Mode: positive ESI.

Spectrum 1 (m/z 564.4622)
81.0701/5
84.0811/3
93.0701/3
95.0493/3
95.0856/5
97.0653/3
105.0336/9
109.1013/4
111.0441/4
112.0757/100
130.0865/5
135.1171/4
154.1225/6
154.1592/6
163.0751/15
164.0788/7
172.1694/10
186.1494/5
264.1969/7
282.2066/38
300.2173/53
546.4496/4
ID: Composition C34H62NO5+; not identified further. Confidence 0.90. RT 12.0 min.
Peak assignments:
- 81.0701: C6H9+
- 95.0856: C7H11+
- 105.0336: C7H5O+
- 109.1013: C8H13+
- 111.0441: C6H7O2+
- 112.0757: C6H10NO+
- 130.0865: C6H12NO2+
- 154.1225: C9H16NO+
- 154.1592: C10H20N+
- 163.0751: C10H11O2+
- 172.1694: C10H22NO+
- 186.1494: C10H20NO2+
- 264.1969: C16H26NO2+
- 282.2066: C16H28NO3+
- 300.2173: C16H30NO4+

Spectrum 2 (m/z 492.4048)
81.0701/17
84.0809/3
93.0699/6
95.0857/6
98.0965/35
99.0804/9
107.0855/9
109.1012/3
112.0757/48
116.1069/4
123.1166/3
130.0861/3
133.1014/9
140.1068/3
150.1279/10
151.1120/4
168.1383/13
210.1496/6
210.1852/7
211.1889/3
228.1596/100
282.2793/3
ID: Composition C30H54NO4+; not identified further. Confidence 0.91. RT 11.7 min.
Peak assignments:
- 81.0701: C6H9+
- 93.0699: C7H9+
- 95.0857: C7H11+
- 98.0965: C6H12N+
- 99.0804: C6H11O+
- 107.0855: C8H11+
- 112.0757: C6H10NO+
- 116.1069: C6H14NO+
- 133.1014: C10H13+
- 150.1279: C10H16N+
- 168.1383: C10H18NO+
- 210.1496: C12H20NO2+
- 210.1852: C13H24NO+
- 228.1596: C12H22NO3+

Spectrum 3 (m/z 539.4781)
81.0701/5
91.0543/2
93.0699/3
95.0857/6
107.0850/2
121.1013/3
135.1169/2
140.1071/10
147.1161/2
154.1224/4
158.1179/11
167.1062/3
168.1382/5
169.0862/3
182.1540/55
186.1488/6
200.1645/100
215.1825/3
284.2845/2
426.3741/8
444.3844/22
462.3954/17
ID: Composition C32H63N2O4+; not identified further. Confidence 0.93. RT 11.5 min.
Peak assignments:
- 81.0701: C6H9+
- 95.0857: C7H11+
- 140.1071: C8H14NO+
- 158.1179: C8H16NO2+
- 168.1382: C10H18NO+
- 182.1540: C11H20NO+
- 186.1488: C10H20NO2+
- 200.1645: C11H22NO2+
- 426.3741: C29H48NO+ (loss of C3H15NO3)
- 444.3844: C29H50NO2+ (loss of C3H13NO2)
- 462.3954: C29H52NO3+ (loss of C3H11NO)

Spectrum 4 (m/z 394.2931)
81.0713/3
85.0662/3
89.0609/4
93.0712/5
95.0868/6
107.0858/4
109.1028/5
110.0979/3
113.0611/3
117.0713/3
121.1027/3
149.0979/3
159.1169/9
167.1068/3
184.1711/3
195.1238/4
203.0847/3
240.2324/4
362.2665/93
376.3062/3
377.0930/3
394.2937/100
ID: Composition C21H41NNaO4+; not identified further. This ion alone may not settle the call. Confidence 0.98. RT 10.6 min.
Peak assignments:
- 107.0858: C8H11+
- 159.1169: C12H15+
- 240.2324: C15H30NO+ (loss of C6H11NaO3)
- 362.2665: C20H37NNaO3+ (loss of CH4O)
- 394.2937: C21H41NNaO4+ precursor

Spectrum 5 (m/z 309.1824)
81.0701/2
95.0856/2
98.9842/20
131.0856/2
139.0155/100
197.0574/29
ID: Composition C19H26NaO2+; not identified further. This ion alone may not settle the call. Confidence 0.92. RT 10.0 min.
Peak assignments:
- 197.0574: C11H10NaO2+ (loss of C8H16)

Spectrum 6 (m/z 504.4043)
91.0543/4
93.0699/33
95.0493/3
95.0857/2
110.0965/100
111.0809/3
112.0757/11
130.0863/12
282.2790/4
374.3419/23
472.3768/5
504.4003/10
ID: Level 4: C31H54NO4+. RT 11.7 min.
Peak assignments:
- 93.0699: C7H9+
- 110.0965: C7H12N+
- 112.0757: C6H10NO+
- 130.0863: C6H12NO2+
- 282.2790: C18H36NO+
- 374.3419: C25H44NO+ (loss of C6H10O3)
- 504.4003: C31H54NO4+ precursor

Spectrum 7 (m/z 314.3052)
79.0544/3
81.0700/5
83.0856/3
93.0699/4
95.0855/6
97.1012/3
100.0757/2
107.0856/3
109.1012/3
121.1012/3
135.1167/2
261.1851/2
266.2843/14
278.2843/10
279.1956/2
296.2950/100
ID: Ion C19H40NO2+, likely [M+H]+ of C19H39NO2; structure open. Confidence 0.97. RT 9.8 min.
Peak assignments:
- 81.0700: C6H9+
- 95.0855: C7H11+
- 266.2843: C18H36N+ (loss of CH4O2)
- 278.2843: C19H36N+ (loss of 2 H2O)
- 296.2950: C19H38NO+ (loss of H2O)

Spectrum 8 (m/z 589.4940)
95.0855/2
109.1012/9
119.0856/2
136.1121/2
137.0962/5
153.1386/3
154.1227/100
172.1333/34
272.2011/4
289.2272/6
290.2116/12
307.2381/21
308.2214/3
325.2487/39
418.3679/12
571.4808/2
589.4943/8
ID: Ion C36H65N2O4+, likely [M+H]+ of C36H64N2O4; structure open. Confidence 0.74. RT 11.6 min.
Peak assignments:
- 109.1012: C8H13+
- 137.0962: C9H13O+
- 154.1227: C9H16NO+
- 172.1333: C9H18NO2+
- 289.2272: C18H29N2O+
- 290.2116: C18H28NO2+
- 307.2381: C18H31N2O2+
- 325.2487: C18H33N2O3+
- 418.3679: C27H48NO2+ (loss of C9H17NO2)
- 589.4943: C36H65N2O4+ precursor

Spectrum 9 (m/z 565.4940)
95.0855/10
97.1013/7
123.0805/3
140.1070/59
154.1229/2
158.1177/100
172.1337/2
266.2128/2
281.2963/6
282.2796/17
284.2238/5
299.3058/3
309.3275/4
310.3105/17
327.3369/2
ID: Best ion formula, uncertain: C34H65N2O4+. Confidence 0.56. RT 11.8 min.
Peak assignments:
- 95.0855: C7H11+
- 97.1013: C7H13+
- 140.1070: C8H14NO+
- 158.1177: C8H16NO2+
- 282.2796: C18H36NO+
- 310.3105: C20H40NO+

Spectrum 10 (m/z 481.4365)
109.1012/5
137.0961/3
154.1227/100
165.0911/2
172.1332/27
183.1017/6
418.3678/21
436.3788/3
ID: Best ion formula, uncertain: C29H57N2O3+. Confidence 0.58. RT 11.6 min.
Peak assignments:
- 109.1012: C8H13+
- 154.1227: C9H16NO+
- 172.1332: C9H18NO2+
- 183.1017: C10H15O3+
- 418.3678: C27H48NO2+ (loss of C2H9NO)

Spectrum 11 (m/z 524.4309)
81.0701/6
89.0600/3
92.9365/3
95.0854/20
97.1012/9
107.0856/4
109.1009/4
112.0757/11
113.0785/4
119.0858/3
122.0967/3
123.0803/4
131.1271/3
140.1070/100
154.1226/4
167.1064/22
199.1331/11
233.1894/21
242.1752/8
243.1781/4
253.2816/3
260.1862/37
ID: Composition C31H58NO5+; not identified further. Confidence 0.96. RT 11.8 min.
Peak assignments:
- 81.0701: C6H9+
- 95.0854: C7H11+
- 97.1012: C7H13+
- 112.0757: C6H10NO+
- 123.0803: C8H11O+
- 140.1070: C8H14NO+
- 167.1064: C10H15O2+
- 199.1331: C11H19O3+
- 233.1894: C16H25O+
- 242.1752: C13H24NO3+
- 260.1862: C13H26NO4+

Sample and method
Source given for the study: environmental samples
MS platform: Q Exactive
Study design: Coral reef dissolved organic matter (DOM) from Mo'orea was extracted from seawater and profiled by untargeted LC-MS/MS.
Material: seawater DOM (PPL extract)
Method: Q Exactive LC-MS/MS, PPL extract
Setting: coral reef, Mo'orea
Project: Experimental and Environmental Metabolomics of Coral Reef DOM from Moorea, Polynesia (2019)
